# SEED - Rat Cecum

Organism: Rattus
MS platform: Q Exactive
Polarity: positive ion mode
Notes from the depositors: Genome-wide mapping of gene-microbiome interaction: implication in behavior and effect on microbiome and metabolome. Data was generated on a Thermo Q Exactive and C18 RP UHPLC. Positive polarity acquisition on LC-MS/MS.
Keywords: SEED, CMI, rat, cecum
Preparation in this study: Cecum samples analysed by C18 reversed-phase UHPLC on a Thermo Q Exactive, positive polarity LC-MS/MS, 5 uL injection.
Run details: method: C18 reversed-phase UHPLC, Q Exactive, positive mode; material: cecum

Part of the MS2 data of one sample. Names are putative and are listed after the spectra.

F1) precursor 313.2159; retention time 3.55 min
85.0649:48[C5H9O+] 107.0856:15[C8H11+] 121.1010:7[C9H13+] 135.1169:7[C10H15+] 225.1647:7 228.0475:17 285.1845:37[C19H25O2+ (loss of C2H4)] 295.0940:7 295.2057:25[C21H27O+ (loss of H2O)] 313.2156:100[precursor]
F2) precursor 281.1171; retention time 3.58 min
107.0490:7[C7H7O+] 133.0647:100[C9H9O+] 149.0598:12[C9H9O2+] 245.0965:5[C18H13O+ (loss of 2 H2O)] 263.1064:18[C18H15O2+ (loss of H2O)] 281.1170:19[precursor]
F3) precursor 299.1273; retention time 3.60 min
105.0698:4[C8H9+] 107.0490:69[C7H7O+ (piece *Cc1cccc(O)c1)] 133.0647:100[C9H9O+] 134.0677:7 149.0596:5[C9H9O2+] 235.1113:7[C17H15O+ (loss of CH2O2 + H2O)] 245.0970:4[C18H13O+ (loss of 3 H2O)] 263.1059:18[C18H15O2+ (loss of 2 H2O)] 281.1172:15[C18H17O3+ (loss of H2O)] 299.1301:4[precursor]
F4) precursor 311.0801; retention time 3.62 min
68.0498:6 92.0494:5[C6H6N+] 108.0443:36[C6H6NO+] 154.0608:3[C6H8N3O2+] 155.0688:5 156.0112:62[C6H6NO2S+] 156.0767:75[C6H10N3O2+] 218.0229:13[C6H8N3O4S+ (loss of C6H7N)] 245.1030:15[C12H13N4O2+ (loss of H2O2S)] 311.0802:100[precursor]
F5) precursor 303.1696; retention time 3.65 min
55.0547:9[C4H7+] 83.0856:35[C6H11+] 108.0809:33[C7H10N+] 126.0913:51[C7H12NO+] 136.0759:39[C8H10NO+] 150.0912:100[C9H12NO+] 178.0863:56[C10H12NO2+] 180.1017:48[C10H14NO2+] 275.1755:9[C16H23N2O2+ (loss of CO)] 285.1578:7
F6) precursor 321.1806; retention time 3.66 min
83.0856:24[C6H11+] 108.0807:66[C7H10N+] 126.0912:48[C7H12NO+] 136.0756:17[C8H10NO+] 150.0913:87[C9H12NO+] 168.1019:100[C9H14NO2+] 178.0862:57[C10H12NO2+] 196.0968:22[C10H14NO3+] 275.1750:31[C16H23N2O2+ (loss of CH2O2)] 303.1703:25[C17H23N2O3+ (loss of H2O)]
F7) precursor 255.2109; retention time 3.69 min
95.0855:4[C7H11+] 105.0705:7[C8H9+] 107.0854:14[C8H11+] 119.0856:4[C9H11+] 145.1012:16[C11H13+] 147.1167:11[C11H15+] 159.1169:12[C12H15+ (loss of C7H12)] 173.1327:5[C13H17+ (loss of C6H10)] 199.1475:9[C15H19+ (loss of C4H8)] 255.2105:100[precursor]
F8) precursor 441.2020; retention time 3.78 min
145.0282:23[C9H5O2+] 177.0545:100[C10H9O3+] 178.0577:6 248.1269:4 265.1546:29[C14H21N2O3+]
F9) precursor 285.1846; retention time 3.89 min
81.0703:5[C6H9+] 95.0856:4[C7H11+] 145.1011:4[C11H13+] 155.0858:13[C12H11+] 169.1016:5[C13H13+] 183.1169:7[C14H15+] 211.1487:21[C16H19+ (loss of C3H6O2)] 239.1792:45[C18H23+ (loss of CH2O2)] 267.1742:4[C19H23O+ (loss of H2O)] 285.1846:100[precursor]
F10) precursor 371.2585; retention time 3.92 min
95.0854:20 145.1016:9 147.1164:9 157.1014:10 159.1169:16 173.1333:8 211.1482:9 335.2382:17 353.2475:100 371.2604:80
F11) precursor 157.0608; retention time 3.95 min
68.9974:5[C3HO2+ (loss of C3H8N2O)] 69.0338:13[C4H5O+ (loss of C2H4N2O2)] 86.0601:19[C4H8NO+ (loss of C2HNO2)] 97.0284:100[C5H5O2+ (loss of CH4N2O)] 98.0317:3 114.0549:27[C5H8NO2+ (loss of HNCO)] 129.0657:21[C5H9N2O2+ (loss of CO)] 132.0655:6 157.0608:90[precursor]
F12) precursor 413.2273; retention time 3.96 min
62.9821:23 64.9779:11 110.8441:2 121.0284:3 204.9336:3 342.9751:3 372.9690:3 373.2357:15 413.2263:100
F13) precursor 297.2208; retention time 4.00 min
85.0649:14[C5H9O+] 157.1014:16[C12H13+] 159.1165:6[C12H15+] 171.1168:11[C13H15+] 185.1324:10[C14H17+] 197.1326:10[C15H17+] 215.1431:14[C15H19O+ (loss of C6H10)] 241.1591:6[C17H21O+ (loss of C4H8)] 279.2104:21[C21H27+ (loss of H2O)] 297.2209:100[precursor]
F14) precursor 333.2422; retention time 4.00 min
107.0856:10[C8H11+] 121.1010:6[C9H13+] 135.1169:6[C10H15+] 145.1014:7[C11H13+] 147.1168:9[C11H15+] 159.1167:8[C12H15+] 267.2108:6[C20H27+ (loss of CH6O3)] 285.2208:7[C20H29O+ (loss of CH4O2)] 297.2206:9[C21H29O+ (loss of 2 H2O)] 333.2423:100[precursor]
F15) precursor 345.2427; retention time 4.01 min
121.1013:25[C9H13+] 147.1170:29[C11H15+] 159.1166:58[C12H15+] 161.1327:38[C12H17+] 253.1948:73[C19H25+ (loss of C3H8O3)] 271.2059:31[C19H27O+ (loss of C3H6O2)] 281.2280:22 299.2351:24 327.2314:100[C22H31O2+ (loss of H2O)] 345.2422:70[precursor]
F16) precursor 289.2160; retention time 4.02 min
90.9768:18 97.0649:22[C6H9O+] 107.0857:5[C8H11+] 109.0646:6[C7H9O+] 109.1015:6[C8H13+] 135.1170:7[C10H15+] 159.1164:7[C12H15+] 229.1956:6[C17H25+ (loss of C2H4O2)] 271.2046:14[C19H27O+ (loss of H2O)] 289.2158:100[precursor]
F17) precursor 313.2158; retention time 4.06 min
85.0648:13[C5H9O+] 95.0855:9[C7H11+] 145.1012:8[C11H13+] 159.1168:11[C12H15+] 171.1168:9[C13H15+] 197.1327:9[C15H17+] 253.1951:27[C19H25+ (loss of C2H4O2)] 271.2054:11[C19H27O+ (loss of C2H2O)] 295.2052:26[C21H27O+ (loss of H2O)] 313.2157:100[precursor]
F18) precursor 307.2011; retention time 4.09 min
83.0857:5[C6H11+] 122.0963:38[C8H12N+] 126.0913:9[C7H12NO+] 164.1069:11[C10H14NO+] 182.1175:100[C10H16NO2+] 183.1209:6 247.1803:18[C15H23N2O+ (loss of C2H4O2)] 307.2010:8[precursor]
F19) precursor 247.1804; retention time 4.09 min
83.0857:12[C6H11+] 121.0887:8 122.0964:100[C8H12N+] 126.0912:13[C7H12NO+] 247.1805:38[precursor]
F20) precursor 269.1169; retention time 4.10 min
107.0492:4[C7H7O+] 121.0652:11[C8H9O+] 133.0645:4[C9H9O+] 157.0614:12 175.0753:100[C11H11O2+ (loss of C6H6O)] 251.1063:39[C17H15O2+ (loss of H2O)] 252.1097:3 269.1169:72[precursor]

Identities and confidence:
F1 (313.2159): The ion is C21H29O2+. Likely class: Steroids and steroid derivatives.
F2 (281.1171): The ion is C18H17O3+. Likely class: Furanoid lignans.
F3 (299.1273): [M+H]+ of Enterolactone (C18H18O4); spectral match. O=C1OCC(Cc2cccc(O)c2)C1Cc1cccc(O)c1. Class: Furanoid lignans.
F4 (311.0801): [M+H]+, C12H14N4O4S, COc1cc(NS(=O)(=O)c2ccc(N)cc2)nc(OC)n1, Sulfadimethoxine [level 2] The isomer Sulfadoxine (COc1ncnc(NS(=O)(=O)c2ccc(N)cc2)c1OC) fits about as well. (Benzenoids > Benzene and substituted derivatives)
F5 (303.1696): The ion is C17H23N2O3+.
F6 (321.1806): Ion C17H25N2O4+, likely [M+H]+ of C17H24N2O4; structure open.
F7 (255.2109): The ion is C19H27+. Likely class: Steroids and steroid derivatives.
Structure candidates for C19H30O2 [M+H-2H2O]+, most likely first: CC12C=CCC1C1C(O)CC3CC(O)CCC3(C)C1CC2: 10%; not listed: 90%
F8 (441.2020): [M+H]+ of C24H28N2O6. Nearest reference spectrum Diferuloyl putrescine, COc1cc(C=CC(=O)NCCCCNC(=O)C=Cc2ccc(O)c(OC)c2)ccc1O; the fit is partial, so an isomer is as likely. (Benzenoids > Phenols)
F9 (285.1846): The ion is C19H25O2+.
F10 (371.2585): No annotation.
F11 (157.0608): Ion C6H9N2O3+, likely [M+H]+ of C6H8N2O3; structure open. Likely class: Diazines.
Structure candidates for C6H8N2O3 [M+H]+, most likely first: 5-ethyl-1,3-diazinane-2,4,6-trione, CCC1C(=O)NC(=O)NC1=O: 44%; 6-(hydroxymethylidene)-5-methyl-1,3-diazinane-2,4-dione, CC1C(=O)NC(=O)NC1=CO: 9%; 4-methyl-2,6-dioxo-1,3-diazinane-5-carbaldehyde, CC1NC(=O)NC(=O)C1C=O: 4%; not listed: 43%
F12 (413.2273): Unassigned.
F13 (297.2208): The ion is C21H29O+.
F14 (333.2422): Ion C21H33O3+, likely [M+H]+ of C21H32O3; structure open. Likely class: Steroids and steroid derivatives.
F15 (345.2427): The ion is C22H33O3+.
F16 (289.2160): The ion is C19H29O2+. Likely class: Steroids and steroid derivatives.
Structure candidates for C19H28O2 [M+H]+, most likely first: androstanedione, CC12CCC3C(CCC4CC(=O)CCC43C)C1CCC2=O: 21%; CC12CCC3C(CCC4C(=O)CCCC43C)C1CCC2=O: 8%; CC12CCC3C(CCC4CCC(=O)CC43C)C1CCC2=O: 8%; CC12CC(=O)C3C(CCC4CCCCC43C)C1CCC2=O: 7%; not listed: 56%
F17 (313.2158): The ion is C21H29O2+.
F18 (307.2011): Ion formula probably C17H27N2O3+.
F19 (247.1804): The ion is C15H23N2O+.
F20 (269.1169): The ion is C17H17O3+.
Structure candidates for C17H18O4 [M+H-H2O]+, most likely first: Diphenolic acid, CC(CCC(=O)O)(c1ccc(O)cc1)c1ccc(O)cc1: 30%; not listed: 70%
